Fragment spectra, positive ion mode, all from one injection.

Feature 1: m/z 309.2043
115.0387	31	C5H7O3+
121.1009	3
133.1009	5	C10H13+
165.0544	14	C9H9O3+
175.1113	7	C12H15O+
179.1065	4	C11H15O2+
193.1220	14	C12H17O2+
197.0804	4	C10H13O4+
203.1063	5
221.1169	100	C13H17O3+
253.1429	51	C14H21O4+
273.1271	6
309.2037	7	C18H29O4+ precursor
Interpretation: Likely formula C18H28O4 ([M+H]+, ion C18H29O4+). Retention 11.6 min.

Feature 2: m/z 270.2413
95.0852	36	C7H11+
97.1008	23	C7H13+
109.1009	42	C8H13+
111.1165	21	C8H15+
123.1166	29	C9H15+
127.1115	53	C8H15O+
137.1324	20	C10H17+
151.1481	16	C11H19+
207.2106	36	C15H27+
217.1949	86	C16H25+
225.2211	34	C15H29O+
235.2054	81	C16H27O+
253.2159	100	C16H29O2+
270.2426	93	C16H32NO2+ precursor
Interpretation: The ion is C16H32NO2+. Retention 11.4 min.

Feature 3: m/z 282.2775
95.0852	8	C7H11+
97.1008	12	C7H13+
109.1009	8	C8H13+
111.1165	9	C8H15+
114.0911	9	C6H12NO+
121.1010	8	C9H13+
128.1068	8	C7H14NO+
135.1167	12	C10H15+
149.1324	10	C11H17+
163.1481	7
247.2418	33	C18H31+
265.2159	11
265.2523	29	C18H33O+
282.2787	100	C18H36NO+ precursor
Interpretation: Lipid FA 18:1 amide (C18H35NO, [M+H]+), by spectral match. The chain is known only by its carbons and double bonds. Compound class: fatty acid amide. Retention 11.0 min.

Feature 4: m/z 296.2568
95.0852	13	C7H11+
99.0801	9	C6H11O+
109.1009	15	C8H13+
127.1116	27	C8H15O+
135.1167	15	C10H15+
147.1167	27	C11H15+
153.1273	11	C10H17O+
165.1273	9	C11H17O+
169.1221	11	C10H17O2+
181.1586	8	C12H21O+
243.2106	17	C18H27+
261.2209	26	C18H29O+
279.2316	100	C18H31O2+
296.2580	16	C18H34NO2+ precursor
Interpretation: The ion is C18H34NO2+. Retention 12.7 min.

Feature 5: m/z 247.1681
135.0802	6	C9H11O+
149.0592	8	C9H9O2+
149.0959	8	C10H13O+
161.0959	5	C11H13O+
163.1114	10	C11H15O+
175.1118	5	C12H15O+
187.1115	5	C13H15O+
189.1270	9	C13H17O+
191.1064	34	C12H15O2+
191.1427	5	C13H19O+
201.1272	8	C14H17O+
219.1743	6	C15H23O+
229.1584	14	C16H21O+
247.1686	100	C16H23O2+ precursor
Interpretation: The ion is C16H23O2+. Retention 10.5 min.

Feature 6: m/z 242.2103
95.0852	63	C7H11+
97.1009	9	C7H13+
109.1009	86	C8H13+
123.1166	24	C9H15+
133.1010	8	C10H13+
147.1168	6	C11H15+
165.1636	100	C12H21+
179.1792	11	C13H23+
183.1741	98	C12H23O+
189.1636	41	C14H21+
207.1742	32	C14H23O+
224.2007	34	C14H26NO+
225.1847	18	C14H25O2+
242.2116	49	C14H28NO2+ precursor
Interpretation: The ion is C14H28NO2+. Retention 12.0 min.

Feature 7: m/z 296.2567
95.0852	12	C7H11+
109.1010	11	C8H13+
121.1011	26	C9H13+
123.1167	19	C9H15+
135.1168	15	C10H15+
141.1274	55	C9H17O+
153.1274	22	C10H17O+
183.1378	17	C11H19O2+
233.2264	13	C17H29+
243.2107	14	C18H27+
251.2367	18	C17H31O+
261.2210	33	C18H29O+
279.2318	100	C18H31O2+
296.2581	22	C18H34NO2+ precursor
Interpretation: The ion is C18H34NO2+. Retention 13.9 min.

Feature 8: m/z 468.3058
104.1066	46	C5H14NO+
184.0729	100	C5H15NO4P+
285.2420	3
450.2971	12	C22H45NO6P+
468.3074	26	C22H47NO7P+ precursor
Interpretation: lysophosphatidylcholine; LPC 14:0; C22H46NO7P; [M+H]+. Retention 14.1 min.

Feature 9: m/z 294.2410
121.1011	4
135.1168	3
139.1118	3
151.1116	4
161.1325	3
165.1274	3
179.1429	14	C12H19O+
231.2108	3
241.1949	4	C18H25+
249.2209	8	C17H29O+
259.2054	12	C18H27O+
276.2318	4
277.2159	100	C18H29O2+
294.2417	77	C18H32NO2+ precursor
Interpretation: The ion is C18H32NO2+. Retention 9.5 min.

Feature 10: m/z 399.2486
98.9838	8	H4O4P+
101.0957	14	C6H13O+
124.9996	6	C2H6O4P+
143.0102	21	C2H8O5P+
199.0728	100	C6H16O5P+
243.0986	4	C8H20O6P+
255.1950	12
273.2055	7
299.1612	23	C12H28O6P+
309.2416	4
327.2524	6
399.2466	4	C18H40O7P+ precursor
Interpretation: Tentative: Tri(butoxyethyl)phosphate (C18H39O7P, [M+H]+), C(COCCCC)OP(=O)(OCCOCCCC)OCCOCCCC, or a close isomer. Compound class: Organic phosphoric acids and derivatives. Retention 14.6 min.

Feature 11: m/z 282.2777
95.0851	8	C7H11+
97.1008	11	C7H13+
109.1009	7	C8H13+
111.1165	9	C8H15+
114.0911	9	C6H12NO+
121.1010	6	C9H13+
128.1068	8	C7H14NO+
135.1167	11	C10H15+
142.1224	5	C8H16NO+
149.1324	10	C11H17+
163.1480	6
247.2417	34	C18H31+
265.2523	30	C18H33O+
282.2785	100	C18H36NO+ precursor
Interpretation: Lipid FA 18:1 amide (C18H35NO, [M+H]+), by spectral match. Compound class: fatty acid amide. Retention 8.7 min.

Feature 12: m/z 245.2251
95.0851	5	C7H11+
105.0695	3	C8H9+
109.1009	3	C8H13+
119.0853	6	C9H11+
121.1010	6	C9H13+
133.1010	13	C10H13+
135.1167	4	C10H15+
147.1167	13	C11H15+
149.1323	5	C11H17+
161.1323	16	C12H17+
163.1479	7	C12H19+
175.1479	12	C13H19+
189.1636	6	C14H21+
245.2259	100	C18H29+ precursor
Interpretation: The ion is C18H29+. Retention 11.9 min.

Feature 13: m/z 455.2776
201.1273	3	C14H17O+
203.1425	2	C14H19O+
247.1330	1
322.2285	1
324.2436	4
350.2238	2
391.2622	10	C27H35O2+
393.2798	2
409.2729	44	C27H37O3+
411.2872	3	C27H39O3+
419.2564	3	C28H35O3+
427.2828	25	C27H39O4+
437.2673	13	C28H37O4+
455.2782	100	C28H39O5+ precursor
Interpretation: Ion formula probably C28H39O5+. Retention 10.9 min.

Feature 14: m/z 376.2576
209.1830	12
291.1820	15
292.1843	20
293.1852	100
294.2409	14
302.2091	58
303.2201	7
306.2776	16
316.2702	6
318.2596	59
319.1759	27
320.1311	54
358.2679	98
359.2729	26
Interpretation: Unassigned. Retention 10.6 min.

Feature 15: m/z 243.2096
121.1004	1	C9H13+
131.0851	1	C10H11+
135.1163	1	C10H15+
145.1009	2	C11H13+
147.1163	1	C11H15+
159.1165	2	C12H15+
173.1320	4	C13H17+
184.8881	1
187.1114	2
187.1480	2	C14H19+
201.1270	1
201.1639	1	C15H21+
215.1784	1	C16H23+
243.2101	100	C18H27+ precursor
Interpretation: The ion is C18H27+. Retention 14.5 min.
Possible structures for C18H28O [M+H-H2O]+ (probability): CCC=CCC=CCC=CC=CC(O)CC=CCC (in silico) 0.04; CCC=CCC=CC=CC(O)CC=CCC=CCC (in silico) 0.03; CCC=CCC=CCC=CCC=CC=CC(O)CC (in silico) 0.03; other 0.90

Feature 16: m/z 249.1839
109.1008	7	C8H13+
127.0751	5	C7H11O2+
135.0802	25	C9H11O+
147.0802	4	C10H11O+
149.0594	4	C9H9O2+
149.0959	11	C10H13O+
151.0752	13	C9H11O2+
163.1114	4	C11H15O+
175.1114	21	C12H15O+
189.1271	4	C13H17O+
193.1221	12	C12H17O2+
231.1375	6
231.1740	8	C16H23O+
249.1842	100	C16H25O2+ precursor
Interpretation: The ion is C16H25O2+. Retention 8.8 min.

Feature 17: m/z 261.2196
95.0851	2	C7H11+
107.0852	2	C8H11+
121.1010	4	C9H13+
135.1166	5	C10H15+
147.1166	2	C11H15+
149.0959	3	C10H13O+
149.1323	4	C11H17+
159.1165	2	C12H15+
161.1323	2	C12H17+
163.1480	3	C12H19+
173.1323	2	C13H17+
243.0202	2
243.2105	11	C18H27+
261.2206	100	C18H29O+ precursor
Interpretation: The ion is C18H29O+. Retention 13.4 min.

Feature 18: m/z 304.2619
121.1009	12	C9H13+
135.1165	10	C10H15+
149.1323	11	C11H17+
161.1322	7	C12H17+
163.1478	12	C12H19+
175.1478	16	C13H19+
177.1634	12	C13H21+
189.1635	21	C14H21+
203.1790	17	C15H23+
245.2258	8	C18H29+
259.2415	8	C19H31+
269.2261	25	C20H29+
287.2363	76	C20H31O+
304.2625	100	C20H34NO+ precursor
Interpretation: The ion is C20H34NO+. Class: Fatty Acyls. Retention 13.7 min.

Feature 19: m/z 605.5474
95.0852	28	C7H11+
97.1008	18	C7H13+
107.0851	6	C8H11+
109.1008	21	C8H13+
111.1162	8	C8H15+
121.1010	13	C9H13+
123.1167	12	C9H15+
135.1167	15	C10H15+
137.1324	6	C10H17+
149.1320	7	C11H17+
247.2416	6	C18H31+
265.2523	16	C18H33O+
267.2689	10	C18H35O+
605.5490	100	C39H73O4+ precursor
Interpretation: Likely formula C39H74O5 ([M+H-H2O]+, ion C39H73O4+). Class: Glycerolipids. Retention 14.3 min.

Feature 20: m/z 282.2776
95.0852	8	C7H11+
97.1008	12	C7H13+
109.1009	7	C8H13+
111.1165	9	C8H15+
114.0911	10	C6H12NO+
121.1010	7	C9H13+
128.1068	8	C7H14NO+
135.1167	11	C10H15+
142.1225	6	C8H16NO+
149.1324	10	C11H17+
163.1480	7
247.2420	34	C18H31+
265.2526	30	C18H33O+
282.2785	100	C18H36NO+ precursor
Interpretation: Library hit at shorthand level: FA 18:1 amide | C18H35NO | [M+H]+. Belongs to fatty acid amide. Retention 14.6 min.

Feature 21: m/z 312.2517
95.0852	16	C7H11+
109.1003	21	C8H13+
123.1165	23	C9H15+
127.1116	22	C8H15O+
128.9539	22
153.0918	18
169.1220	48	C10H17O2+
209.1409	11	C12H19NO2+•
249.2211	21	C17H29O+
259.2063	32	C18H27O+
266.2496	15
277.2162	100	C18H29O2+
294.2420	24	C18H32NO2+
295.2276	33	C18H31O3+
Interpretation: The ion is C18H34NO3+. Retention 9.8 min.

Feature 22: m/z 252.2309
95.0850	11	C7H11+
109.1008	9	C8H13+
121.1009	6	C9H13+
123.1165	9	C9H15+
133.1009	7	C10H13+
135.1166	7	C10H15+
137.1322	10	C10H17+
147.1166	6
151.1479	8	C11H19+
161.1323	7
193.1948	7	C14H25+
217.1947	58	C16H25+
235.2052	68	C16H27O+
252.2316	100	C16H30NO+ precursor
Interpretation: The ion is C16H30NO+. Class: Fatty Acyls. Retention 11.6 min.

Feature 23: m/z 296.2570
95.0852	20	C7H11+
107.0852	7	C8H11+
109.1009	15	C8H13+
121.1010	23	C9H13+
123.1166	9	C9H15+
135.1167	22	C10H15+
147.1167	11	C11H15+
149.1324	10	C11H17+
161.1324	15	C12H17+
233.2263	10	C17H29+
243.2106	16	C18H27+
261.2209	49	C18H29O+
279.2316	100	C18H31O2+
296.2581	17	C18H34NO2+ precursor
Interpretation: The ion is C18H34NO2+. Retention 10.5 min.

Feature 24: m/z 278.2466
95.0850	5	C7H11+
109.1006	6	C8H13+
121.1007	4	C9H13+
123.1163	6	C9H15+
135.1169	4	C10H15+
137.1322	9	C10H17+
149.1321	5	C11H17+
163.1476	7	C12H19+
173.1318	5
177.1632	6	C13H21+
233.2245	5
243.2103	26	C18H27+
261.2207	68	C18H29O+
278.2473	100	C18H32NO+ precursor
Interpretation: The ion is C18H32NO+. Retention 14.2 min.

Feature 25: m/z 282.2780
95.0851	5	C7H11+
97.1007	8	C7H13+
109.1009	6	C8H13+
111.1164	7	C8H15+
114.0911	8	C6H12NO+
121.1009	5	C9H13+
128.1068	6	C7H14NO+
135.1166	6	C10H15+
149.1323	6	C11H17+
246.2296	6
247.2422	23	C18H31+
264.2402	7
265.2529	20	C18H33O+
282.2788	100	C18H36NO+ precursor
Interpretation: FA 18:1 amide, C18H35NO, [M+H]+ (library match). (fatty acid amide). Retention 12.1 min.

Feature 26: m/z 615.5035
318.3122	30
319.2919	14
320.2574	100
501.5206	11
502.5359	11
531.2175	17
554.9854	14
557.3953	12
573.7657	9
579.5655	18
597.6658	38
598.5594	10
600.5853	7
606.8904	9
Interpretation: Unknown. Retention 11.9 min.

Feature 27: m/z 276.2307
107.0852	6	C8H11+
121.1010	13	C9H13+
133.1011	9	C10H13+
135.1167	25	C10H15+
147.1168	17	C11H15+
149.1324	22	C11H17+
159.1168	6	C12H15+
161.1324	23	C12H17+
163.1480	9	C12H19+
175.1480	16	C13H19+
231.2106	8	C17H27+
241.1949	25	C18H25+
259.2054	75	C18H27O+
276.2318	100	C18H30NO+ precursor
Interpretation: The ion is C18H30NO+. Retention 9.4 min.

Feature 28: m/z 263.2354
95.0851	9	C7H11+
109.1009	10	C8H13+
121.1010	3	C9H13+
123.1166	6	C9H15+
133.1010	3	C10H13+
135.1166	4	C10H15+
137.1323	3	C10H17+
147.1167	3	C11H15+
149.1323	4	C11H17+
161.1323	3	C12H17+
163.1479	3	C12H19+
175.1479	3	C13H19+
245.2260	20	C18H29+
263.2363	100	C18H31O+ precursor
Interpretation: The ion is C18H31O+. Class: Fatty Acyls. Retention 14.7 min.

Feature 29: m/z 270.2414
95.0851	32	C7H11+
97.1008	10	C7H13+
109.1009	31	C8H13+
111.1165	12	C8H15+
121.1009	8	C9H13+
123.1166	22	C9H15+
137.1322	17	C10H17+
151.1479	11	C11H19+
207.2105	32	C15H27+
217.1948	49	C16H25+
235.2053	49	C16H27O+
252.2316	9	C16H30NO+
253.2158	12	C16H29O2+
270.2424	100	C16H32NO2+ precursor
Interpretation: The ion is C16H32NO2+. Retention 12.6 min.

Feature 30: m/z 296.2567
95.0852	17	C7H11+
109.1009	17	C8H13+
121.1010	15	C9H13+
123.1166	12	C9H15+
135.1167	14	C10H15+
147.1167	9	C11H15+
149.1324	8	C11H17+
161.1324	9	C12H17+
175.1479	7
189.1635	7
243.2106	22	C18H27+
261.2209	35	C18H29O+
279.2316	100	C18H31O2+
296.2583	15	C18H34NO2+ precursor
Interpretation: The ion is C18H34NO2+. Class: Fatty Acyls. Retention 11.7 min.

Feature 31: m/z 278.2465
95.0850	5	C7H11+
109.1008	6	C8H13+
121.1009	3	C9H13+
123.1166	5	C9H15+
135.1165	4	C10H15+
137.1322	5	C10H17+
149.1323	5	C11H17+
163.1477	6	C12H19+
177.1633	5	C13H21+
219.2102	7	C16H27+
233.2262	4	C17H29+
243.2103	28	C18H27+
261.2207	66	C18H29O+
278.2471	100	C18H32NO+ precursor
Interpretation: The ion is C18H32NO+. Retention 13.1 min.

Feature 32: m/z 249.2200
95.0850	6	C7H11+
109.1009	8	C8H13+
123.1166	5	C9H15+
133.1008	3	C10H13+
135.0803	4	C9H11O+
135.1165	4	C10H15+
149.0596	3
151.1113	5	C10H15O+
161.0958	6
175.1114	4
207.1239	4
231.1743	4
231.2104	18	C17H27+
249.2206	100	C17H29O+ precursor
Interpretation: The ion is C17H29O+. Retention 11.8 min.

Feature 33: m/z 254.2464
95.0852	5	C7H11+
97.1008	10	C7H13+
109.1009	5	C8H13+
114.0911	9	C6H12NO+
121.1010	6	C9H13+
123.1166	5	C9H15+
128.1068	7	C7H14NO+
135.1166	10	C10H15+
142.1225	5	C8H16NO+
149.1323	9
163.1480	6
219.2104	37	C16H27+
237.2209	30	C16H29O+
254.2474	100	C16H32NO+ precursor
Interpretation: Likely formula C16H31NO ([M+H]+, ion C16H32NO+). Class: Fatty Acyls. Retention 13.0 min.

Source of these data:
Organism or sample type: Homo sapiens
Instrument: LTQ Orbitrap Velos
Sample metadata: method: lipidomics, positive mode; time: 7 hours; treatment: MERS-CoV expressing RFP infection; material: Calu-3 2B4 cells
Data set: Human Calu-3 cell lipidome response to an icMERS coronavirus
